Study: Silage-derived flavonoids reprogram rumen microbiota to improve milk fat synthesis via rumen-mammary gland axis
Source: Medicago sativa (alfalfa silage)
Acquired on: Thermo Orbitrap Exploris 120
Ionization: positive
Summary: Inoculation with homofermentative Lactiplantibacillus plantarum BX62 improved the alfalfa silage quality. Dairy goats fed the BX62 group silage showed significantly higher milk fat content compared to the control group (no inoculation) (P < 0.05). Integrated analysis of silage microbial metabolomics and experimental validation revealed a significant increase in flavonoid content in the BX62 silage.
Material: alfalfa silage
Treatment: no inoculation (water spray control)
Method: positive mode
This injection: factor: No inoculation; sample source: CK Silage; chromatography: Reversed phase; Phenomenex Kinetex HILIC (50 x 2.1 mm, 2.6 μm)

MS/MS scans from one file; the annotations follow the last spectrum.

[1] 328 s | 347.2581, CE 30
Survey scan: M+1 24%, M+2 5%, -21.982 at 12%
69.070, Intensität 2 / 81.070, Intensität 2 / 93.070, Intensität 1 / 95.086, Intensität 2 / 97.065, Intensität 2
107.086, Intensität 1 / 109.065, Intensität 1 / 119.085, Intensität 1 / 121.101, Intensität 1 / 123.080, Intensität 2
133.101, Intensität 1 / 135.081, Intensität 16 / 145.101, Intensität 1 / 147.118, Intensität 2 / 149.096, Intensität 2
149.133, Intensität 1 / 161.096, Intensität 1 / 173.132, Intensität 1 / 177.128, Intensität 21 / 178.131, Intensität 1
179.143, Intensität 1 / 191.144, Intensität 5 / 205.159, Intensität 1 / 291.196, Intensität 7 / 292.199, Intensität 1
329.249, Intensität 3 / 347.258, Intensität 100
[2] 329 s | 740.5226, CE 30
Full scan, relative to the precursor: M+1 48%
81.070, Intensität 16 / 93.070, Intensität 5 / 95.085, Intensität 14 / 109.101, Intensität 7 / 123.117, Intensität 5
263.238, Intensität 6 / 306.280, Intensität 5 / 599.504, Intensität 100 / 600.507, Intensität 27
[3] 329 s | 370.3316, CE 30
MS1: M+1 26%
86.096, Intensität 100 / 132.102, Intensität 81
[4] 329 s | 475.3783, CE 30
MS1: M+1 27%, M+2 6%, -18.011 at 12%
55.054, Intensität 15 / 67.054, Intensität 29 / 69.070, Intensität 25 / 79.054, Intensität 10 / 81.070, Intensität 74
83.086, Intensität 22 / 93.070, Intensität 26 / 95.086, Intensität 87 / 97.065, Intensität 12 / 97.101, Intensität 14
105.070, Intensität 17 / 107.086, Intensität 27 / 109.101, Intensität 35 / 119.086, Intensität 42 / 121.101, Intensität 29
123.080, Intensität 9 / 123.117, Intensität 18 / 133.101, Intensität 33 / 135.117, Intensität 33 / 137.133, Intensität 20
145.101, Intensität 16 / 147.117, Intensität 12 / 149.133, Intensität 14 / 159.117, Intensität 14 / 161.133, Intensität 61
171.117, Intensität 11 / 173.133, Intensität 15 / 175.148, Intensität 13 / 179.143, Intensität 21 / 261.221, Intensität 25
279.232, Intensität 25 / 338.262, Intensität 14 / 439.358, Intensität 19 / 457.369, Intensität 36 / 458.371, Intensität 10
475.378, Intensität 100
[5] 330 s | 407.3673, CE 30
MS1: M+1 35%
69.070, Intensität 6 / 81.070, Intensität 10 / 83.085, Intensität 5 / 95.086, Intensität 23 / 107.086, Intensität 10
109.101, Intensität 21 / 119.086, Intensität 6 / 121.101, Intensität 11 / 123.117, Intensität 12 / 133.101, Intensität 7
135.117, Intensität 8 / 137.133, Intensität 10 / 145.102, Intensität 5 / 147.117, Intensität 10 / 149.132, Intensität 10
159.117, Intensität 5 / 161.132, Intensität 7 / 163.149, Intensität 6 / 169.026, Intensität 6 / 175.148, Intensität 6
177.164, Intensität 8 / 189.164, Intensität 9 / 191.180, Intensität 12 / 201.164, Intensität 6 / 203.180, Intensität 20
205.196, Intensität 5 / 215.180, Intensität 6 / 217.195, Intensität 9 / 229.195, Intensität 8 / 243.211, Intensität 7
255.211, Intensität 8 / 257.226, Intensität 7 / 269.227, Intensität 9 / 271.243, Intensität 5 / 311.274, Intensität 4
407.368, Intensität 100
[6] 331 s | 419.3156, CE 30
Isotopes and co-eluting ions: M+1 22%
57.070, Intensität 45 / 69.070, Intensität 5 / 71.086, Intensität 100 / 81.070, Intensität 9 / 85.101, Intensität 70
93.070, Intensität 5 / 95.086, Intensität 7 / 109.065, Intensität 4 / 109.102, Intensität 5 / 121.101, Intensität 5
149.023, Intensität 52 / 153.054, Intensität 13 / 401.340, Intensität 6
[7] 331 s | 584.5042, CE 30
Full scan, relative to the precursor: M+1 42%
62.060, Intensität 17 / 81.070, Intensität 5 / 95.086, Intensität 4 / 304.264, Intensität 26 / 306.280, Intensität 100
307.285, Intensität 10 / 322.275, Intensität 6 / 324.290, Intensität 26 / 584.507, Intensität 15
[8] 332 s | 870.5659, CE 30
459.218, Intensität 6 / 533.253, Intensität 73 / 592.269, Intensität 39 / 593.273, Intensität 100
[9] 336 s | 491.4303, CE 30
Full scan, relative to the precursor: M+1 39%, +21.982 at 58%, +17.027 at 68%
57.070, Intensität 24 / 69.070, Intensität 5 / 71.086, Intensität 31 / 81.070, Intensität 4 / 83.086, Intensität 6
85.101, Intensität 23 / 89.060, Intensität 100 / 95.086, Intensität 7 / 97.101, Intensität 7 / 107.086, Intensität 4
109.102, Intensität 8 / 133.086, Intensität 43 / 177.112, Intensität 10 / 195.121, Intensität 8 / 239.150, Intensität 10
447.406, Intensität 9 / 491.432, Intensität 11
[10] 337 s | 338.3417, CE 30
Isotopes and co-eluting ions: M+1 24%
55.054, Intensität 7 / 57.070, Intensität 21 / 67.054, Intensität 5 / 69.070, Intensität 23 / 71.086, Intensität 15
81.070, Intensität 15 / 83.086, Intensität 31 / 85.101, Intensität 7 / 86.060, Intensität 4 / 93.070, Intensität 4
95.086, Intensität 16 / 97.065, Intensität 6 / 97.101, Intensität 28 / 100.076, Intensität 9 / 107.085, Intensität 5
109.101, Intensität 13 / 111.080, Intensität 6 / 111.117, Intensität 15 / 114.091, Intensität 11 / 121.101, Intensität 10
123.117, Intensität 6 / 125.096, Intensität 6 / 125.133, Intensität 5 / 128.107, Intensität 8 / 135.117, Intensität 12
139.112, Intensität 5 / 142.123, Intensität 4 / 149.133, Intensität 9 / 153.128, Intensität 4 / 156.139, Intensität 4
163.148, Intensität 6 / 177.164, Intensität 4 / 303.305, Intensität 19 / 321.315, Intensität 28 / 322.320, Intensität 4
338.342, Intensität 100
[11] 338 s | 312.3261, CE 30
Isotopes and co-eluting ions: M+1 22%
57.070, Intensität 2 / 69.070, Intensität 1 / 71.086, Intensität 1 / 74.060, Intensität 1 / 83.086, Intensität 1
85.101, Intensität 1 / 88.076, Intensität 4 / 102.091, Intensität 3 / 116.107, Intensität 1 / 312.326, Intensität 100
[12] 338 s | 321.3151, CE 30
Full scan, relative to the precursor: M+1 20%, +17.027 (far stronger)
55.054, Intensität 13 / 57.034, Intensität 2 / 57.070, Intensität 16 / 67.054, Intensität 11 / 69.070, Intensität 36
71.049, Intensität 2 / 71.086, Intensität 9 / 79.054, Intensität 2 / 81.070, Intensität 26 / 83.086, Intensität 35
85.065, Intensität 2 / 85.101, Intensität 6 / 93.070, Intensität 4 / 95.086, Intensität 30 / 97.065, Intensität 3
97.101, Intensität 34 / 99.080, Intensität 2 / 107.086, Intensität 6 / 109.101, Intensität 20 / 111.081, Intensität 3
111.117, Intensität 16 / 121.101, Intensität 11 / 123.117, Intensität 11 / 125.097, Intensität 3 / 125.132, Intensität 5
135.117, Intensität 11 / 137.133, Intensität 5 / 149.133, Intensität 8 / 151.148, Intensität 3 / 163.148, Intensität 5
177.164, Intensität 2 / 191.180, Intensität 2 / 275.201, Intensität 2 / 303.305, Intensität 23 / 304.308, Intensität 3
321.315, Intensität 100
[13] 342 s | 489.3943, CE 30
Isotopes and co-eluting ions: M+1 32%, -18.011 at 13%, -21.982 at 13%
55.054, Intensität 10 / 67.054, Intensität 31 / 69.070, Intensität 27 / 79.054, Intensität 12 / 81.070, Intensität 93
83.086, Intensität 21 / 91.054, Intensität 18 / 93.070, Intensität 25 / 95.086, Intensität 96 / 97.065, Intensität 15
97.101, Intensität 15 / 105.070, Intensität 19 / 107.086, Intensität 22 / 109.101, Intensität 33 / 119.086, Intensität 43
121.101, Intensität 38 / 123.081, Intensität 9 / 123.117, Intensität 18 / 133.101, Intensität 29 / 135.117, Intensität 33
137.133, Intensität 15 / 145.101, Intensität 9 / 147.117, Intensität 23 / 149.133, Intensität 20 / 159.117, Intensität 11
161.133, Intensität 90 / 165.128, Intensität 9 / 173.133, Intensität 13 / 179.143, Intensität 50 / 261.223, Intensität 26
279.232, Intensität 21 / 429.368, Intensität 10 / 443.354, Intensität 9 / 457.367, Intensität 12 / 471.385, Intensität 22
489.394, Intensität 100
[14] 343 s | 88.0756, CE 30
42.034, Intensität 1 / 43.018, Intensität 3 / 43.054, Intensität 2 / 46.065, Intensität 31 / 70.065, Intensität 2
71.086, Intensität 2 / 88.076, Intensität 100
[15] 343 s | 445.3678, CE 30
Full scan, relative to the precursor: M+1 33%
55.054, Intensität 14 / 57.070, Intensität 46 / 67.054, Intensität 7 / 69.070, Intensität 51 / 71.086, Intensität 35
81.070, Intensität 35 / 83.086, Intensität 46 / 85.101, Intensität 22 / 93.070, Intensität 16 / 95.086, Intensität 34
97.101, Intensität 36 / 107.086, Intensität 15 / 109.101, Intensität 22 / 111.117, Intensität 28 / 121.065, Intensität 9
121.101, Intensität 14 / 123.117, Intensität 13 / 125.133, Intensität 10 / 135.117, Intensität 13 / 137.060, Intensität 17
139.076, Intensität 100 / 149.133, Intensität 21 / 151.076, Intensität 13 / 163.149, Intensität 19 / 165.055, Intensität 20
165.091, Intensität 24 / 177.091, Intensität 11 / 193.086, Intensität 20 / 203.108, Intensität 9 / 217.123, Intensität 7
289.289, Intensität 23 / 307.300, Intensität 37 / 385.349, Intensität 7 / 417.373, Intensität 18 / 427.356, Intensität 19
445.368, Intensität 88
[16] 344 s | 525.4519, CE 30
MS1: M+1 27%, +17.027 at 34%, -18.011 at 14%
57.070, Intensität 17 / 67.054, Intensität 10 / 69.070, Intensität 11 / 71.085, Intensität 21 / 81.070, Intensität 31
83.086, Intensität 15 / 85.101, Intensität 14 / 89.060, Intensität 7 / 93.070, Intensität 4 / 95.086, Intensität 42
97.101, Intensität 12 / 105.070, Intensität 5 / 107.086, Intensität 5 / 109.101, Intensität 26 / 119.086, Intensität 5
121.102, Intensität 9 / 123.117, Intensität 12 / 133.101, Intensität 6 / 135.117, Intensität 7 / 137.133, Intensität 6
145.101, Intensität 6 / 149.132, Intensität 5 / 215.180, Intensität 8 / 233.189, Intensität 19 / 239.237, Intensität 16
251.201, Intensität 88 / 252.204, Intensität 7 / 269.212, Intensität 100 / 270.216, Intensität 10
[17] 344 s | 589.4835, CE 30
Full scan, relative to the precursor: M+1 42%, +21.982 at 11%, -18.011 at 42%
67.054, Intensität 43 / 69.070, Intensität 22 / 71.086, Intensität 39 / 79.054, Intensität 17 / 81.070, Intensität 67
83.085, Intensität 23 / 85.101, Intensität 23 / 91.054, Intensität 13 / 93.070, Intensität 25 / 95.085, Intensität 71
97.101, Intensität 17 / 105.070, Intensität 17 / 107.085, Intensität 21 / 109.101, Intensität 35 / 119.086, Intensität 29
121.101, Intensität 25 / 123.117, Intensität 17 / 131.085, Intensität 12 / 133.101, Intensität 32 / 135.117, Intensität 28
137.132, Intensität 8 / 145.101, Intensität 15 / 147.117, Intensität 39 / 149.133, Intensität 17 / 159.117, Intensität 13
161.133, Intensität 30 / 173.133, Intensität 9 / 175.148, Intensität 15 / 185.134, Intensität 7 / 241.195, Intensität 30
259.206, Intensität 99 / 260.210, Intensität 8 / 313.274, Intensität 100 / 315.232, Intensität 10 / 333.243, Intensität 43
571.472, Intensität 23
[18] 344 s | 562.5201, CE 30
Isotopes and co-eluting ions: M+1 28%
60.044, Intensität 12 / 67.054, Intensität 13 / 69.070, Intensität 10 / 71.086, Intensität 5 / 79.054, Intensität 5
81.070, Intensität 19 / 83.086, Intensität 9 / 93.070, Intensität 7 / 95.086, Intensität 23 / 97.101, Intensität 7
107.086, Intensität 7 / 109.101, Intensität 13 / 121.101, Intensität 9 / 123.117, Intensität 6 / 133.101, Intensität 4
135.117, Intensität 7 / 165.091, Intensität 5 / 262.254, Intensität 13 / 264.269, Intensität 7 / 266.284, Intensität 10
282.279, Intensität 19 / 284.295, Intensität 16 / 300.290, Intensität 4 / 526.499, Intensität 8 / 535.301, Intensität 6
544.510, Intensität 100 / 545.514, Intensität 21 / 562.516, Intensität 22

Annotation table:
1 (347.2581): The ion is C22H35O3+.
Fragment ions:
- 69.070 C5H9+
- 81.070 C6H9+
- 93.070 C7H9+
- 95.086 C7H11+
- 97.065 C6H9O+
- 107.086 C8H11+
- 109.065 C7H9O+
- 119.085 C9H11+
- 121.101 C9H13+
- 123.080 C8H11O+
- 133.101 C10H13+
- 135.081 C9H11O+
- 145.101 C11H13+
- 147.118 C11H15+
- 149.096 C10H13O+
- 149.133 C11H17+
- 161.096 C11H13O+
- 173.132 C13H17+
- 177.128 C12H17O+
- 179.143 C12H19O+
- 191.144 C13H19O+
- 205.159 C14H21O+
- 291.196 C18H27O3+ loss of C4H8
- 347.258 C22H35O3+ (precursor)
2 (740.5226): Fragments are those of a phosphatidylethanolamine. Mass fits PE 36:4, C41H74NO8P, as [M+H]+.
Fragment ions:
- 81.070 C6H9+
- 93.070 C7H9+
- 95.085 C7H11+
- 109.101 C8H13+
- 123.117 C9H15+
- 263.238 C18H31O+
- 306.280 C20H36NO+
- 599.504 C39H67O4+
3 (370.3316): Likely formula C22H43NO3 ([M+H]+, ion C22H44NO3+). Class: Carboxylic acids and derivatives.
Fragment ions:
- 86.096 C5H12N+
- 132.102 C6H14NO2+
Ranked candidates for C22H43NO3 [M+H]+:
- Leu-C16:0, CCCCCCCCCCCCCCCC(=O)NC(CC(C)C)C(=O)O: 30%
- N-Palmitoyl isoleucine, CCCCCCCCCCCCCCCC(=O)NC(C(=O)O)C(C)CC: 9%
- not listed: 61%
4 (475.3783): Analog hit: Panaxatriol | CC1(C)CCCC(C)(C2CCC3(C)C2C(O)CC2C4(C)CCC(O)C(C)(C)C4C(O)CC23C)O1 | [M+H-H2O]+ | delta +15.9949 | +O. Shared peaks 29, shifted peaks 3. Ion formula C30H51O4+. Likely change: an extra oxygen (hydroxylated or oxidized form). The link is tentative.
Fragment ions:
- 67.054 C5H7+
- 69.070 C5H9+
- 79.054 C6H7+
- 81.070 C6H9+
- 83.086 C6H11+
- 93.070 C7H9+
- 95.086 C7H11+
- 97.065 C6H9O+
- 105.070 C8H9+
- 107.086 C8H11+
- 109.101 C8H13+
- 119.086 C9H11+
- 121.101 C9H13+
- 123.080 C8H11O+
- 123.117 C9H15+
- 133.101 C10H13+
- 135.117 C10H15+
- 145.101 C11H13+
- 147.117 C11H15+
- 149.133 C11H17+
- 159.117 C12H15+
- 161.133 C12H17+
- 171.117 C13H15+
- 173.133 C13H17+
- 175.148 C13H19+
- 179.143 C12H19O+
- 439.358 C30H47O2+ loss of 2 H2O
- 457.369 C30H49O3+ loss of H2O
- 475.378 C30H51O4+ (precursor)
5 (407.3673): The ion is C30H47+.
Fragment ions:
- 69.070 C5H9+
- 81.070 C6H9+
- 83.085 C6H11+
- 95.086 C7H11+
- 107.086 C8H11+
- 109.101 C8H13+
- 119.086 C9H11+
- 121.101 C9H13+
- 123.117 C9H15+
- 133.101 C10H13+
- 135.117 C10H15+
- 137.133 C10H17+
- 147.117 C11H15+
- 149.132 C11H17+
- 159.117 C12H15+
- 161.132 C12H17+
- 163.149 C12H19+
- 175.148 C13H19+
- 177.164 C13H21+
- 189.164 C14H21+
- 191.180 C14H23+
- 201.164 C15H21+
- 203.180 C15H23+
- 205.196 C15H25+
- 215.180 C16H23+
- 217.195 C16H25+
- 229.195 C17H25+
- 243.211 C18H27+
- 255.211 C19H27+
- 257.226 C19H29+
- 269.227 C20H29+
- 271.243 C20H31+
- 311.274 C23H35+ loss of C7H12
- 407.368 C30H47+ (precursor)
6 (419.3156): Precursor ion composition C26H43O4+; no structure assigned.
Fragment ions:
- 57.070 C4H9+
- 69.070 C5H9+
- 71.086 C5H11+
- 81.070 C6H9+
- 85.101 C6H13+
- 93.070 C7H9+
- 95.086 C7H11+
- 109.065 C7H9O+
- 109.102 C8H13+
- 121.101 C9H13+
- 149.023 C8H5O3+
- 153.054 C8H9O3+
7 (584.5042): Likely formula C38H65NO3 ([M+H]+, ion C38H66NO3+).
Fragment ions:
- 62.060 C2H8NO+
- 81.070 C6H9+
- 95.086 C7H11+
- 304.264 C20H34NO+
- 306.280 C20H36NO+
- 322.275 C20H36NO2+
- 324.290 C20H38NO2+
- 584.507 C38H66NO3+ (precursor)
Ranked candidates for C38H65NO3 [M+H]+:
- CCC=CCC=CCC=CCCCCCCCC(=O)OCCNC(=O)CCCCCCCC=CCC=CCCCCC (in silico): 10%
- CCC=CCC=CCC=CCCCCCCCC(=O)N(CCO)C(=O)CCCCCCCC=CCC=CCCCCC (in silico): 5%
- not listed: 85%
8 (870.5659): No annotation.
9 (491.4303): Likely formula C28H58O6 ([M+H]+, ion C28H59O6+). Class: Organooxygen compounds.
Fragment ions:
- 57.070 C4H9+
- 69.070 C5H9+
- 71.086 C5H11+
- 81.070 C6H9+
- 83.086 C6H11+
- 85.101 C6H13+
- 95.086 C7H11+
- 97.101 C7H13+
- 107.086 C8H11+
- 109.102 C8H13+
- 239.150 C10H23O6+
- 447.406 C26H55O5+ loss of C2H4O
- 491.432 C28H59O6+ (precursor)
Ranked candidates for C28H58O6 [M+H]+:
- 2-[2-[2-[2-(2-octadecoxyethoxy)ethoxy]ethoxy]ethoxy]ethanol, CCCCCCCCCCCCCCCCCCOCCOCCOCCOCCOCCO: 30%
- CCCCCCC(C)CCCCCCCCCCOCCOCCOCCOCCOCCO (in silico): 3%
- not listed: 67%
10 (338.3417): The ion is C22H44NO+.
Fragment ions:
- 55.054 C4H7+
- 57.070 C4H9+
- 67.054 C5H7+
- 69.070 C5H9+
- 71.086 C5H11+
- 81.070 C6H9+
- 83.086 C6H11+
- 85.101 C6H13+
- 86.060 C4H8NO+
- 93.070 C7H9+
- 95.086 C7H11+
- 97.065 C6H9O+
- 97.101 C7H13+
- 100.076 C5H10NO+
- 107.085 C8H11+
- 109.101 C8H13+
- 111.080 C7H11O+
- 111.117 C8H15+
- 114.091 C6H12NO+
- 121.101 C9H13+
- 123.117 C9H15+
- 125.096 C8H13O+
- 125.133 C9H17+
- 128.107 C7H14NO+
- 135.117 C10H15+
- 139.112 C9H15O+
- 142.123 C8H16NO+
- 149.133 C11H17+
- 156.139 C9H18NO+
- 163.148 C12H19+
- 177.164 C13H21+
- 303.305 C22H39+ loss of H2O + NH3
- 321.315 C22H41O+ loss of NH3
- 338.342 C22H44NO+ (precursor)
11 (312.3261): The ion is C20H42NO+. Class: Fatty Acyls. May be an in-source fragment.
Fragment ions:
- 57.070 C4H9+
- 69.070 C5H9+
- 71.086 C5H11+
- 74.060 C3H8NO+
- 83.086 C6H11+
- 85.101 C6H13+
- 88.076 C4H10NO+
- 102.091 C5H12NO+
- 116.107 C6H14NO+
- 312.326 C20H42NO+ (precursor)
12 (321.3151): The ion is C22H41O+.
Fragment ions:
- 55.054 C4H7+
- 57.034 C3H5O+
- 57.070 C4H9+
- 67.054 C5H7+
- 69.070 C5H9+
- 71.049 C4H7O+
- 71.086 C5H11+
- 79.054 C6H7+
- 81.070 C6H9+
- 83.086 C6H11+
- 85.065 C5H9O+
- 85.101 C6H13+
- 93.070 C7H9+
- 95.086 C7H11+
- 97.065 C6H9O+
- 97.101 C7H13+
- 99.080 C6H11O+
- 107.086 C8H11+
- 109.101 C8H13+
- 111.081 C7H11O+
- 111.117 C8H15+
- 121.101 C9H13+
- 123.117 C9H15+
- 125.097 C8H13O+
- 125.132 C9H17+
- 135.117 C10H15+
- 137.133 C10H17+
- 149.133 C11H17+
- 151.148 C11H19+
- 163.148 C12H19+
- 177.164 C13H21+
- 191.180 C14H23+
- 303.305 C22H39+ loss of H2O
- 321.315 C22H41O+ (precursor)
13 (489.3943): The ion is C31H53O4+.
Fragment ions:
- 55.054 C4H7+
- 67.054 C5H7+
- 69.070 C5H9+
- 79.054 C6H7+
- 81.070 C6H9+
- 83.086 C6H11+
- 91.054 C7H7+
- 93.070 C7H9+
- 95.086 C7H11+
- 97.065 C6H9O+
- 97.101 C7H13+
- 105.070 C8H9+
- 107.086 C8H11+
- 109.101 C8H13+
- 119.086 C9H11+
- 121.101 C9H13+
- 123.081 C8H11O+
- 123.117 C9H15+
- 133.101 C10H13+
- 135.117 C10H15+
- 137.133 C10H17+
- 145.101 C11H13+
- 147.117 C11H15+
- 149.133 C11H17+
- 159.117 C12H15+
- 161.133 C12H17+
- 165.128 C11H17O+
- 173.133 C13H17+
- 179.143 C12H19O+
- 279.232 C18H31O2+
- 457.367 C30H49O3+ loss of CH4O
- 489.394 C31H53O4+ (precursor)
14 (88.0756): Likely formula C4H9NO ([M+H]+, ion C4H10NO+).
Fragment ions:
- 42.034 C2H4N+ loss of C2H6O
- 43.018 C2H3O+ loss of C2H7N
- 43.054 C3H7+ loss of CH3NO
- 46.065 C2H8N+ loss of C2H2O
- 70.065 C4H8N+ loss of H2O
- 88.076 C4H10NO+ (precursor)
Ranked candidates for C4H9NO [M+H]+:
- Dimethylacetamide, CC(=O)N(C)C: 37%
- N-ethylacetamide, CCNC(C)=O: 11%
- not listed: 52%
15 (445.3678): The ion is C29H49O3+.
Fragment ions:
- 55.054 C4H7+
- 57.070 C4H9+
- 67.054 C5H7+
- 69.070 C5H9+
- 71.086 C5H11+
- 81.070 C6H9+
- 83.086 C6H11+
- 85.101 C6H13+
- 93.070 C7H9+
- 95.086 C7H11+
- 97.101 C7H13+
- 107.086 C8H11+
- 109.101 C8H13+
- 111.117 C8H15+
- 121.065 C8H9O+
- 121.101 C9H13+
- 123.117 C9H15+
- 125.133 C9H17+
- 135.117 C10H15+
- 137.060 C8H9O2+
- 139.076 C8H11O2+
- 149.133 C11H17+
- 151.076 C9H11O2+
- 163.149 C12H19+
- 165.055 C9H9O3+
- 165.091 C10H13O2+
- 177.091 C11H13O2+
- 193.086 C11H13O3+
- 203.108 C13H15O2+
- 217.123 C14H17O2+
- 289.289 C21H37+
- 307.300 C21H39O+
- 417.373 C28H49O2+ loss of CO
- 427.356 C29H47O2+ loss of H2O
- 445.368 C29H49O3+ (precursor)
16 (525.4519): Formula only (level 4): C32H60O5, [M+H]+.
Fragment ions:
- 57.070 C4H9+
- 67.054 C5H7+
- 69.070 C5H9+
- 71.085 C5H11+
- 81.070 C6H9+
- 83.086 C6H11+
- 85.101 C6H13+
- 93.070 C7H9+
- 95.086 C7H11+
- 97.101 C7H13+
- 105.070 C8H9+
- 107.086 C8H11+
- 109.101 C8H13+
- 119.086 C9H11+
- 121.102 C9H13+
- 123.117 C9H15+
- 133.101 C10H13+
- 135.117 C10H15+
- 137.133 C10H17+
- 145.101 C11H13+
- 149.132 C11H17+
- 215.180 C16H23+
- 233.189 C16H25O+
- 239.237 C16H31O+
- 251.201 C16H27O2+
- 269.212 C16H29O3+
17 (589.4835): The ion is C37H65O5+. Class: Glycerolipids.
Fragment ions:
- 67.054 C5H7+
- 69.070 C5H9+
- 71.086 C5H11+
- 79.054 C6H7+
- 81.070 C6H9+
- 83.085 C6H11+
- 85.101 C6H13+
- 91.054 C7H7+
- 93.070 C7H9+
- 95.085 C7H11+
- 97.101 C7H13+
- 105.070 C8H9+
- 107.085 C8H11+
- 109.101 C8H13+
- 119.086 C9H11+
- 121.101 C9H13+
- 123.117 C9H15+
- 131.085 C10H11+
- 133.101 C10H13+
- 135.117 C10H15+
- 137.132 C10H17+
- 145.101 C11H13+
- 147.117 C11H15+
- 149.133 C11H17+
- 159.117 C12H15+
- 161.133 C12H17+
- 173.133 C13H17+
- 175.148 C13H19+
- 241.195 C18H25+
- 259.206 C18H27O+
- 313.274 C19H37O3+
- 315.232 C21H31O2+
- 333.243 C21H33O3+
- 571.472 C37H63O4+ loss of H2O
18 (562.5201): [M+H]+ of Cer 36:3;O2, C36H67NO3.
Fragment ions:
- 60.044 C2H6NO+
- 67.054 C5H7+
- 69.070 C5H9+
- 71.086 C5H11+
- 79.054 C6H7+
- 81.070 C6H9+
- 83.086 C6H11+
- 93.070 C7H9+
- 95.086 C7H11+
- 97.101 C7H13+
- 107.086 C8H11+
- 109.101 C8H13+
- 121.101 C9H13+
- 123.117 C9H15+
- 133.101 C10H13+
- 135.117 C10H15+
- 165.091 C10H13O2+
- 262.254 C18H32N+
- 264.269 C18H34N+
- 266.284 C18H36N+
- 282.279 C18H36NO+
- 284.295 C18H38NO+
- 300.290 C18H38NO2+
- 526.499 C36H64NO+ loss of 2 H2O
- 544.510 C36H66NO2+ loss of H2O
- 562.516 C36H68NO3+ (precursor)
